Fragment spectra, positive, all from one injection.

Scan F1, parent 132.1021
132.102 ... 100 = C6H14NO2+ precursor
101.060 ... 32 = C5H9O2+ loss of CH5N
70.065 ... 17 = C4H8N+ loss of C2H6O2
114.091 ... 17 = C6H12NO+ loss of H2O
74.024 ... 15
55.055 ... 12 = C4H7+ loss of C2H7NO2
88.039 ... 11
58.066 ... 9 = C3H8N+ loss of C3H6O2
59.073 ... 9
83.049 ... 4 = C5H7O+ loss of CH7NO
87.026 ... 2
59.050 ... 2 = C3H7O+ loss of C3H7NO
102.063 ... 2
86.096 ... 2 = C5H12N+ loss of CH2O2
Level 3: related to the [M+H]+ ion of 5-aminopentanoate, NCCCCC(=O)O, with +CH2 (+14.0157 Da). Formula C6H13NO2, [M+H]+. The formula is firmer than the structure. tR 0.3 min.

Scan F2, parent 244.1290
244.129 ... 100 = C10H18N3O4+ precursor
146.093 ... 18 = C5H12N3O2+ loss of C5H6O2
200.128 ... 5
99.044 ... 4 = C5H7O2+
158.092 ... 4 = C6H12N3O2+ loss of C4H6O2
87.044 ... 4 = C4H7O2+
226.119 ... 3 = C10H16N3O3+ loss of H2O
70.065 ... 3 = C4H8N+
86.096 ... 3 = C5H12N+
116.071 ... 3 = C5H10NO2+
86.060 ... 3 = C4H8NO+
198.077 ... 3 = C9H12NO4+ loss of CH6N2
150.091 ... 2 = C9H12NO+ loss of CH6N2O3
228.123 ... 2
Ion formula C10H18N3O4+; adduct and structure open. tR 0.5 min.

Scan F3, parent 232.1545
74.060 ... 100 = C3H8NO+
86.096 ... 67 = C5H12N+
132.102 ... 52 = C6H14NO2+
101.060 ... 32 = C5H9O2+
232.154 ... 28 = C11H22NO4+ precursor
187.144 ... 28
186.149 ... 14 = C10H20NO2+ loss of CH2O2
100.076 ... 10 = C5H10NO+
168.138 ... 9 = C10H18NO+ loss of CH2O2 + H2O
55.055 ... 8 = C4H7+
56.050 ... 8 = C3H6N+
215.139 ... 6
214.107 ... 6
101.071 ... 6
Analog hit: Thr-Ile | CCC(C)C(NC(=O)C(N)C(C)O)C(=O)O | [M+H]+ | delta -0.9952 | +CH -N. Formula C11H21NO4, [M+H]+. The link is tentative. tR 0.5 min.

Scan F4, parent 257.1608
257.161 ... 100 = C11H21N4O3+ precursor
70.065 ... 32 = C4H8N+
198.113 ... 30 = C10H16NO3+ loss of CH5N3
197.129 ... 29 = C10H17N2O2+ loss of CH4N2O
100.076 ... 13 = C5H10NO+
239.150 ... 12 = C11H19N4O2+ loss of H2O
112.087 ... 10 = C5H10N3+
240.134 ... 7 = C11H18N3O3+ loss of NH3
113.071 ... 5 = C5H9N2O+
199.116 ... 5
154.123 ... 5 = C9H16NO+
127.050 ... 4 = C5H7N2O2+
86.096 ... 4 = C5H12N+
198.132 ... 4
Likely formula C11H20N4O3 ([M+H]+, ion C11H21N4O3+). tR 0.6 min.

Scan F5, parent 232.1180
126.092 ... 100 = C7H12NO+
172.097 ... 63 = C8H14NO3+ loss of C2H4O2
190.108 ... 54 = C8H16NO4+ loss of C2H2O
144.102 ... 35 = C7H14NO2+ loss of C3H4O3
154.086 ... 30 = C8H12NO2+ loss of C2H6O3
101.060 ... 15
90.055 ... 11
104.071 ... 9
127.095 ... 9
148.060 ... 9
98.096 ... 7 = C6H12N+
55.055 ... 7
191.111 ... 6
72.081 ... 6
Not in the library, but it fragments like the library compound (CC(=O)OC(C)C(NC(C)C(=O)O)C(=O)O) offset by -1.9793 = +CH2 -O. That gives C10H17NO5 ([M+H]+). Treat the relationship as a lead only. tR 2.0 min.

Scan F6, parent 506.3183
133.086 ... 100 = C6H13O3+
89.060 ... 100 = C4H9O2+
101.060 ... 21 = C5H9O2+
87.044 ... 15 = C4H7O2+
145.087 ... 14 = C7H13O3+
177.113 ... 11 = C8H17O4+
70.066 ... 11
57.034 ... 6 = C3H5O+
86.096 ... 6
189.113 ... 6 = C9H17O4+
134.089 ... 4
402.941 ... 4
321.323 ... 4
445.214 ... 4
Likely formula C21H44O12 ([M+NH4]+, ion C21H48NO12+). tR 2.5 min.
Candidates for C21H44O12 [M+NH4]+, with the chance of each: OCCOCCOCCOCCOCCOCC(O)COCCOCCOCCOCCO (in silico), p=6%; OCCOCCOCCOCCOCCOCCOCC(O)COCCOCCOCCO (in silico), p=6%; other, p=88%

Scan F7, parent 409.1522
238.063 ... 100 = C12H13ClNO2+
206.037 ... 51 = C11H9ClNO+
294.089 ... 49 = C15H17ClNO3+
240.060 ... 25
220.052 ... 25 = C12H11ClNO+
339.232 ... 20
170.060 ... 14 = C11H8NO+
239.066 ... 13
321.221 ... 13
296.086 ... 12
208.061 ... 11 = C10H10NO4+
357.243 ... 9
90.976 ... 8
248.047 ... 7 = C13H11ClNO2+
C20H25ClN2O5, [M+H]+: amlodipine or an isomer (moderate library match). CCOC(=O)C1=C(COCCN)NC(C)=C(C(=O)OC)C1c1ccccc1Cl Could also be CCOC(=O)C1=C(COCCN)N=C(C)C(C(=O)OC)C1c1ccccc1Cl. Belongs to Organoheterocyclic compounds / Pyridines and derivatives. tR 3.7 min.

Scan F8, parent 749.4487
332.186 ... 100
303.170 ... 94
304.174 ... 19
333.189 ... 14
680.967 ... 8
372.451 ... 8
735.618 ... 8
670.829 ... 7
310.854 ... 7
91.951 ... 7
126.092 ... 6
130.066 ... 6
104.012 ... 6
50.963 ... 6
No annotation. tR 4.2 min.

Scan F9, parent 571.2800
286.144 ... 100 = C17H20NO3+
201.055 ... 58 = C12H9O3+
287.147 ... 14
135.044 ... 10 = C8H7O2+
202.059 ... 7
89.060 ... 4
91.889 ... 4
270.020 ... 4
133.087 ... 4
522.524 ... 3
112.076 ... 3
326.845 ... 3
497.315 ... 3
343.299 ... 3
Ion formula C34H39N2O6+; adduct and structure open. Class: Benzodioxoles. tR 4.6 min.

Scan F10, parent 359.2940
163.075 ... 100 = C10H11O2+
105.034 ... 42 = C7H5O+
129.019 ... 10
164.079 ... 9
95.086 ... 8 = C7H11+
81.070 ... 7 = C6H9+
109.101 ... 6 = C8H13+
90.977 ... 5
121.101 ... 5 = C9H13+
135.117 ... 5 = C10H15+
149.133 ... 4 = C11H17+
123.117 ... 4 = C9H15+
107.086 ... 4
359.294 ... 3 = C24H39O2+ precursor
Ion formula C24H39O2+; adduct and structure open. tR 5.8 min.
Candidates for C24H38O2 [M+H]+, with the chance of each: 1-Phenyloctadecane-1,3-dione, CCCCCCCCCCCCCCCC(=O)CC(=O)c1ccccc1, p=45%; [(E)-heptadec-1-enyl] benzoate, CCCCCCCCCCCCCCCC=COC(=O)c1ccccc1, p=4%; other, p=51%

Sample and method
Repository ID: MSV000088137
